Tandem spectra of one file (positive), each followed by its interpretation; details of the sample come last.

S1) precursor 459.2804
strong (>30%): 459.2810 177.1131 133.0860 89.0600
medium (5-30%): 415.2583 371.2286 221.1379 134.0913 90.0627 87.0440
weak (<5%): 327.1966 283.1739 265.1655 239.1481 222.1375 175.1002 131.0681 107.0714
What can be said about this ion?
Putatively decaethylene glycol (C20H42O11, [M+H]+): OCCOCCOCCOCCOCCOCCOCCOCCOCCOCCO. Belongs to Organooxygen compounds. Eluted at 2.5 min.
Peak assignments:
m/z 87.0440 C4H7O2+
m/z 89.0600 C4H9O2+ (*CCOCCO)
m/z 133.0860 C6H13O3+ (*CCOCCOCCO)
m/z 221.1379 C10H21O5+ (*CCOCCOCCOCCOCCO)
m/z 239.1481 C10H23O6+ (*OCCOCCOCCOCCOCCO)
m/z 283.1739 C12H27O7+ (*OCCOCCOCCOCCOCCOCCO)
m/z 371.2286 C16H35O9+ (*OCCOCCOCCOCCOCCOCCOCCOCCO)
m/z 459.2810 precursor

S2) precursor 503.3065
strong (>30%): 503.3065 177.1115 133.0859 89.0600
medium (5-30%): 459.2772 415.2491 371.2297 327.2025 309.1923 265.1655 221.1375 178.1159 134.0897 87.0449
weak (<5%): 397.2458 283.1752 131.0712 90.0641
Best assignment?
[M+H]+ of undecaethylene glycol (C22H46O12); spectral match. C(O)COCCOCCOCCOCCOCCOCCOCCOCCOCCOCCO. Compound class: Organic oxygen compounds / Organooxygen compounds. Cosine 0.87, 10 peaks. Eluted at 2.6 min.
Peak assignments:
m/z 87.0449 C4H7O2+
m/z 89.0600 C4H9O2+ (*CCOCCO)
m/z 133.0859 C6H13O3+ (*CCOCCOCCO)
m/z 177.1115 C8H17O4+ (*CCOCCOCCOCCO)
m/z 221.1375 C10H21O5+ (*CCOCCOCCOCCOCCO)
m/z 283.1752 C12H27O7+ (*OCCOCCOCCOCCOCCOCCO)
m/z 503.3065 precursor

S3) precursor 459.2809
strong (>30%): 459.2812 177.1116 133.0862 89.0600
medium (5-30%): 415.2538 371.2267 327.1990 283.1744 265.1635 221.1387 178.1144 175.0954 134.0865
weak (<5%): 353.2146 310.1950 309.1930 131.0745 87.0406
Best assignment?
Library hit: decaethylene glycol; C20H42O11; [M+H]+; OCCOCCOCCOCCOCCOCCOCCOCCOCCOCCO. (Organic oxygen compounds > Organooxygen compounds). Eluted at 2.5 min.
Peak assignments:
m/z 89.0600 C4H9O2+ (*CCOCCO)
m/z 133.0862 C6H13O3+ (*CCOCCOCCO)
m/z 175.0954 C8H15O4+
m/z 177.1116 C8H17O4+ (*CCOCCOCCOCCO)
m/z 221.1387 C10H21O5+ (*CCOCCOCCOCCOCCO)
m/z 265.1635 C12H25O6+ (*CCOCCOCCOCCOCCOCCO)
m/z 283.1744 C12H27O7+ (*OCCOCCOCCOCCOCCOCCO)
m/z 371.2267 C16H35O9+ (*OCCOCCOCCOCCOCCOCCOCCOCCO)
m/z 415.2538 C18H39O10+ (C2H4O lost)
m/z 459.2812 precursor

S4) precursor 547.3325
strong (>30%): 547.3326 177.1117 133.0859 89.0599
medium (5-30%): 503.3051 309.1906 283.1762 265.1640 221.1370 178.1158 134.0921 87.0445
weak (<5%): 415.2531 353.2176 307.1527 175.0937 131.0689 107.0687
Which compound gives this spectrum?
Composition C24H51O13+; not identified further. Class: Organooxygen compounds. Eluted at 2.7 min.
Peak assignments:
m/z 87.0445 C4H7O2+
m/z 89.0599 C4H9O2+
m/z 133.0859 C6H13O3+
m/z 177.1117 C8H17O4+
m/z 221.1370 C10H21O5+
m/z 265.1640 C12H25O6+
m/z 309.1906 C14H29O7+
m/z 353.2176 C16H33O8+
m/z 415.2531 C18H39O10+
m/z 503.3051 C22H47O12+ (C2H4O lost)
m/z 547.3326 precursor

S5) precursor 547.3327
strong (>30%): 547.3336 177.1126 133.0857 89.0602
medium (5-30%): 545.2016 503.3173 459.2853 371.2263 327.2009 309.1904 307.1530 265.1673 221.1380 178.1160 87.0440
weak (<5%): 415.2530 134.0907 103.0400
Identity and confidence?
Composition C24H51O13+; not identified further. Class: Organooxygen compounds. Eluted at 2.7 min.
Peak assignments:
m/z 87.0440 C4H7O2+
m/z 89.0602 C4H9O2+
m/z 133.0857 C6H13O3+
m/z 177.1126 C8H17O4+
m/z 221.1380 C10H21O5+
m/z 309.1904 C14H29O7+
m/z 327.2009 C14H31O8+
m/z 371.2263 C16H35O9+
m/z 415.2530 C18H39O10+
m/z 547.3336 precursor

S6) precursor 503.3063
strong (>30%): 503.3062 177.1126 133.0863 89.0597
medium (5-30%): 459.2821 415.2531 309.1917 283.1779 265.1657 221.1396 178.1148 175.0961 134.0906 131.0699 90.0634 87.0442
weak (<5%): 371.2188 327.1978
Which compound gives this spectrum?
Neutral formula C22H46O12 ([M+H]+); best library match undecaethylene glycol, SMILES OCCOCCOCCOCCOCCOCCOCCOCCOCCOCCOCCO. Class: Organooxygen compounds. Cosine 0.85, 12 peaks. Eluted at 2.6 min.
Peak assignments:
m/z 87.0442 C4H7O2+
m/z 89.0597 C4H9O2+ (*CCOCCO)
m/z 131.0699 C6H11O3+
m/z 133.0863 C6H13O3+ (*CCOCCOCCO)
m/z 175.0961 C8H15O4+
m/z 177.1126 C8H17O4+ (*CCOCCOCCOCCO)
m/z 503.3062 precursor

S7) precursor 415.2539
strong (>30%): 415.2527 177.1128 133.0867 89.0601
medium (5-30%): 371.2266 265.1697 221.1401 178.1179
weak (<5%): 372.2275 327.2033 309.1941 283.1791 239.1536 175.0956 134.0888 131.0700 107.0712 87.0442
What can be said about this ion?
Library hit: Nonaethylene glycol; C18H38O10; [M+H]+; OCCOCCOCCOCCOCCOCCOCCOCCOCCO. Compound class: Organic oxygen compounds > Organooxygen compounds. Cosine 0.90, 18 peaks. Eluted at 2.4 min.
Peak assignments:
m/z 87.0442 C4H7O2+
m/z 89.0601 C4H9O2+ (*CCOCCO)
m/z 131.0700 C6H11O3+
m/z 133.0867 C6H13O3+ (*CCOCCOCCO)
m/z 175.0956 C8H15O4+
m/z 177.1128 C8H17O4+ (*CCOCCOCCOCCO)
m/z 371.2266 C16H35O9+ (C2H4O lost)
m/z 415.2527 precursor

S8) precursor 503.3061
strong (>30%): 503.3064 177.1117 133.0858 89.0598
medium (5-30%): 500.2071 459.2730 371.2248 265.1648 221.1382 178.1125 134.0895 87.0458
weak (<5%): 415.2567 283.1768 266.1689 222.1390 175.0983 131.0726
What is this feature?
[M+H]+ of C22H46O12: undecaethylene glycol, OCCOCCOCCOCCOCCOCCOCCOCCOCCOCCOCCO. Class: Organooxygen compounds. Eluted at 2.6 min.
Peak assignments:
m/z 89.0598 C4H9O2+ (*CCOCCO)
m/z 133.0858 C6H13O3+ (*CCOCCOCCO)
m/z 177.1117 C8H17O4+ (*CCOCCOCCOCCO)
m/z 221.1382 C10H21O5+ (*CCOCCOCCOCCOCCO)
m/z 265.1648 C12H25O6+ (*CCOCCOCCOCCOCCOCCO)
m/z 503.3064 precursor
Possible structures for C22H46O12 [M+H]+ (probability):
undecaethylene glycol, OCCOCCOCCOCCOCCOCCOCCOCCOCCOCCOCCO (94%)
something else (6%)

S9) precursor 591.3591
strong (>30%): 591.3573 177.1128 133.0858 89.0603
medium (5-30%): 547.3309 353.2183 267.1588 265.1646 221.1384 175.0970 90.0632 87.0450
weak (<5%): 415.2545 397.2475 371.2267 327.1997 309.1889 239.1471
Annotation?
[M+H]+ of C26H54O14: HO-PEG13-OH, OCCOCCOCCOCCOCCOCCOCCOCCOCCOCCOCCOCCOCCO. Class: Organooxygen compounds. Eluted at 2.8 min.
Peak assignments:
m/z 89.0603 C4H9O2+ (*CCOCCO)
m/z 133.0858 C6H13O3+ (*CCOCCOCCO)
m/z 175.0970 C8H15O4+
m/z 177.1128 C8H17O4+ (*CCOCCOCCOCCO)
m/z 221.1384 C10H21O5+ (*CCOCCOCCOCCOCCO)
m/z 265.1646 C12H25O6+ (*CCOCCOCCOCCOCCOCCO)
m/z 267.1588 C15H23O4+
m/z 309.1889 C14H29O7+ (*CCOCCOCCOCCOCCOCCOCCO)
m/z 327.1997 C14H31O8+ (*OCCOCCOCCOCCOCCOCCOCCO)
m/z 371.2267 C16H35O9+ (*OCCOCCOCCOCCOCCOCCOCCOCCO)
m/z 415.2545 C18H39O10+ (*OCCOCCOCCOCCOCCOCCOCCOCCOCCO)
m/z 547.3309 C24H51O13+ (C2H4O lost)
m/z 591.3573 precursor
Possible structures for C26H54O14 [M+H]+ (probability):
HO-PEG13-OH, OCCOCCOCCOCCOCCOCCOCCOCCOCCOCCOCCOCCOCCO (92%)
something else (8%)

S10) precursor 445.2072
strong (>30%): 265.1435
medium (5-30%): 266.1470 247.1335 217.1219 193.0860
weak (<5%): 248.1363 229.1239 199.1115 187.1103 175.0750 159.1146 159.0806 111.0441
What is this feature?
C21H32O10, [M+H]+, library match (level 2). SMILES CC(C=CC1(O)C2(C)COC1(C)CC(OC1OC(CO)C(O)C(O)C1O)C2)=CC(=O)O Stereochemistry is not determined. Belongs to Prenol lipids. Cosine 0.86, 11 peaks. Eluted at 2.3 min.
Peak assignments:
m/z 111.0441 C6H7O2+
m/z 193.0860 C11H13O3+
m/z 199.1115 C14H15O+
m/z 217.1219 C14H17O2+
m/z 247.1335 C15H19O3+
m/z 265.1435 C15H21O4+

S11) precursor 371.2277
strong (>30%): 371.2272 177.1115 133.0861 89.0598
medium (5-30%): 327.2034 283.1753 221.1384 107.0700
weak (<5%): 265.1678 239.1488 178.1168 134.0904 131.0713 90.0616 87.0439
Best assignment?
Composition C16H35O9+; not identified further. Class: Organooxygen compounds. Eluted at 2.2 min.
Peak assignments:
m/z 89.0598 C4H9O2+
m/z 107.0700 C4H11O3+
m/z 133.0861 C6H13O3+
m/z 177.1115 C8H17O4+
m/z 221.1384 C10H21O5+
m/z 283.1753 C12H27O7+ (C4H8O2 lost)
m/z 371.2272 precursor

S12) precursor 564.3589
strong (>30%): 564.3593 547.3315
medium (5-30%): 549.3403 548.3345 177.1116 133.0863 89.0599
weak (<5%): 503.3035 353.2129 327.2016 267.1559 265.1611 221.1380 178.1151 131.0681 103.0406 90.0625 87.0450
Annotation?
[M+NH4]+ of C24H50O13: dodecaethylene glycol, OCCOCCOCCOCCOCCOCCOCCOCCOCCOCCOCCOCCO. Class: Organooxygen compounds. Eluted at 2.7 min.
Peak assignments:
m/z 89.0599 C4H9O2+ (*CCOCCO)
m/z 133.0863 C6H13O3+ (*CCOCCOCCO)
m/z 177.1116 C8H17O4+ (*CCOCCOCCOCCO)
m/z 221.1380 C10H21O5+ (*CCOCCOCCOCCOCCO)
m/z 547.3315 C24H51O13+ (NH3 lost)
m/z 564.3593 precursor
Possible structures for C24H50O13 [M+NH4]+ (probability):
dodecaethylene glycol, OCCOCCOCCOCCOCCOCCOCCOCCOCCOCCOCCOCCO (95%)
something else (5%)

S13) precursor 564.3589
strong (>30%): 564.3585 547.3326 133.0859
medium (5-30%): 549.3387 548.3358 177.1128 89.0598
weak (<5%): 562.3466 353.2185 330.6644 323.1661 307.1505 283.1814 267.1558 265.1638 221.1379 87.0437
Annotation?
[M+NH4]+ of C24H50O13: dodecaethylene glycol, OCCOCCOCCOCCOCCOCCOCCOCCOCCOCCOCCOCCO. Class: Organooxygen compounds. Eluted at 2.7 min.
Peak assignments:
m/z 89.0598 C4H9O2+ (*CCOCCO)
m/z 133.0859 C6H13O3+ (*CCOCCOCCO)
m/z 177.1128 C8H17O4+ (*CCOCCOCCOCCO)
m/z 221.1379 C10H21O5+ (*CCOCCOCCOCCOCCO)
m/z 265.1638 C12H25O6+ (*CCOCCOCCOCCOCCOCCO)
m/z 547.3326 C24H51O13+ (NH3 lost)
m/z 564.3585 precursor
Possible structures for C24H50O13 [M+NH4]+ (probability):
dodecaethylene glycol, OCCOCCOCCOCCOCCOCCOCCOCCOCCOCCOCCOCCO (95%)
something else (5%)

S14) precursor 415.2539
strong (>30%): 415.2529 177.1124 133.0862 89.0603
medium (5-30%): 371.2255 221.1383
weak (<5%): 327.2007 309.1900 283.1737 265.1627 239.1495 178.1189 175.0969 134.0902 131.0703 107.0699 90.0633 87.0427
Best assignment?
[M+H]+ of Nonaethylene glycol (C18H38O10); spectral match. OCCOCCOCCOCCOCCOCCOCCOCCOCCO. Class: Organic oxygen compounds / Organooxygen compounds. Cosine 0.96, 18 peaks. Eluted at 2.4 min.
Peak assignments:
m/z 89.0603 C4H9O2+ (*CCOCCO)
m/z 107.0699 C4H11O3+ (*OCCOCCO)
m/z 131.0703 C6H11O3+
m/z 133.0862 C6H13O3+ (*CCOCCOCCO)
m/z 175.0969 C8H15O4+
m/z 177.1124 C8H17O4+ (*CCOCCOCCOCCO)
m/z 221.1383 C10H21O5+ (*CCOCCOCCOCCOCCO)
m/z 239.1495 C10H23O6+ (*OCCOCCOCCOCCOCCO)
m/z 283.1737 C12H27O7+ (*OCCOCCOCCOCCOCCOCCO)
m/z 309.1900 C14H29O7+ (*CCOCCOCCOCCOCCOCCOCCO)
m/z 327.2007 C14H31O8+ (*OCCOCCOCCOCCOCCOCCOCCO)
m/z 371.2255 C16H35O9+ (C2H4O lost)
m/z 415.2529 precursor

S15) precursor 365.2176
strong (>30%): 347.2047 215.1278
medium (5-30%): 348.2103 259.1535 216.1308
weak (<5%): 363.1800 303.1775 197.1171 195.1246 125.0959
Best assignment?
Composition C17H33O8+; not identified further. This ion alone may not settle the call. Eluted at 3.4 min.
Peak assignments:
m/z 197.1171 C11H17O3+
m/z 215.1278 C11H19O4+
m/z 259.1535 C13H23O5+
m/z 347.2047 C17H31O7+ (H2O lost)

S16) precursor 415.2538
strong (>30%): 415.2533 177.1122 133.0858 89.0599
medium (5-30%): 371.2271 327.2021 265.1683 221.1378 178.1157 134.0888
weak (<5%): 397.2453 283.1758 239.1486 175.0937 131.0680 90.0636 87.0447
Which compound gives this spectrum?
[M+H]+, C18H38O10, OCCOCCOCCOCCOCCOCCOCCOCCOCCO, Nonaethylene glycol [level 2]. Belongs to Organic oxygen compounds / Organooxygen compounds. Eluted at 2.4 min.
Peak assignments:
m/z 87.0447 C4H7O2+
m/z 89.0599 C4H9O2+ (*CCOCCO)
m/z 133.0858 C6H13O3+ (*CCOCCOCCO)
m/z 177.1122 C8H17O4+ (*CCOCCOCCOCCO)
m/z 221.1378 C10H21O5+ (*CCOCCOCCOCCOCCO)
m/z 239.1486 C10H23O6+ (*OCCOCCOCCOCCOCCO)
m/z 283.1758 C12H27O7+ (*OCCOCCOCCOCCOCCOCCO)
m/z 327.2021 C14H31O8+ (*OCCOCCOCCOCCOCCOCCOCCO)
m/z 371.2271 C16H35O9+ (C2H4O lost)
m/z 415.2533 precursor

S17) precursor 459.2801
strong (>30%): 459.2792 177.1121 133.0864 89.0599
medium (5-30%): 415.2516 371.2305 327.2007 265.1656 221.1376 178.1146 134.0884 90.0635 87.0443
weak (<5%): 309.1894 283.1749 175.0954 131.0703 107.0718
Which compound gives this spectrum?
Neutral formula C20H42O11 ([M+H]+); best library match decaethylene glycol, SMILES OCCOCCOCCOCCOCCOCCOCCOCCOCCOCCO. Belongs to Organic oxygen compounds > Organooxygen compounds. Eluted at 2.5 min.
Peak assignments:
m/z 87.0443 C4H7O2+
m/z 89.0599 C4H9O2+ (*CCOCCO)
m/z 131.0703 C6H11O3+
m/z 133.0864 C6H13O3+ (*CCOCCOCCO)
m/z 175.0954 C8H15O4+
m/z 177.1121 C8H17O4+ (*CCOCCOCCOCCO)
m/z 221.1376 C10H21O5+ (*CCOCCOCCOCCOCCO)
m/z 283.1749 C12H27O7+ (*OCCOCCOCCOCCOCCOCCO)
m/z 309.1894 C14H29O7+ (*CCOCCOCCOCCOCCOCCOCCO)
m/z 327.2007 C14H31O8+ (*OCCOCCOCCOCCOCCOCCOCCO)
m/z 415.2516 C18H39O10+ (C2H4O lost)
m/z 459.2792 precursor

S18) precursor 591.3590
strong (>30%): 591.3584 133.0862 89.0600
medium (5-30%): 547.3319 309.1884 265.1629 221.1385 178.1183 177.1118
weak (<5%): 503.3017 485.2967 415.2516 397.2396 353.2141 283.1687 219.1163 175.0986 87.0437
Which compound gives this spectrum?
Composition C26H55O14+; not identified further. Class: Organooxygen compounds. Eluted at 2.8 min.
Peak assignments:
m/z 87.0437 C4H7O2+
m/z 89.0600 C4H9O2+
m/z 133.0862 C6H13O3+
m/z 177.1118 C8H17O4+
m/z 219.1163 C17H15+
m/z 221.1385 C10H21O5+
m/z 265.1629 C12H25O6+
m/z 283.1687 C19H23O2+
m/z 415.2516 C18H39O10+
m/z 485.2967 C22H45O11+
m/z 547.3319 C24H51O13+ (C2H4O lost)
m/z 591.3584 precursor

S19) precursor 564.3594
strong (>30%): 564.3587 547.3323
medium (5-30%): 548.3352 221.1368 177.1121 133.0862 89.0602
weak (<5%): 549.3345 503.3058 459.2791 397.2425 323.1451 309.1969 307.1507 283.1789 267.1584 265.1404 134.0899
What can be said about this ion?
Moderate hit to dodecaethylene glycol, OCCOCCOCCOCCOCCOCCOCCOCCOCCOCCOCCOCCO; C24H50O13 as [M+NH4]+. The formula is firmer than the structure. Belongs to Organooxygen compounds. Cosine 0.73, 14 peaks. Eluted at 2.7 min.
Peak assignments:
m/z 89.0602 C4H9O2+
m/z 133.0862 C6H13O3+
m/z 177.1121 C8H17O4+
m/z 503.3058 C22H47O12+ (C2H7NO lost)
m/z 547.3323 C24H51O13+ (NH3 lost)
m/z 564.3587 precursor

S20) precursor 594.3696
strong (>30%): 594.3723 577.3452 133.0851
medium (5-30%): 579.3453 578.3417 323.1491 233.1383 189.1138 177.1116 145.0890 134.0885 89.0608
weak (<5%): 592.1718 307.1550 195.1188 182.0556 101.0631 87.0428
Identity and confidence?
C29H53N3NaO8+ fits the precursor and fragments; [M+Na]+ of C29H53N3O8. Structure not assigned. Eluted at 2.6 min.
Peak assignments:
m/z 182.0556 C7H8N3O3+
m/z 233.1383 C11H21O5+
m/z 323.1491 C17H23O6+
m/z 577.3452 C29H50N2NaO8+ (NH3 lost)
m/z 578.3417 C28H49N3NaO8+ (CH4 lost)
m/z 594.3723 precursor
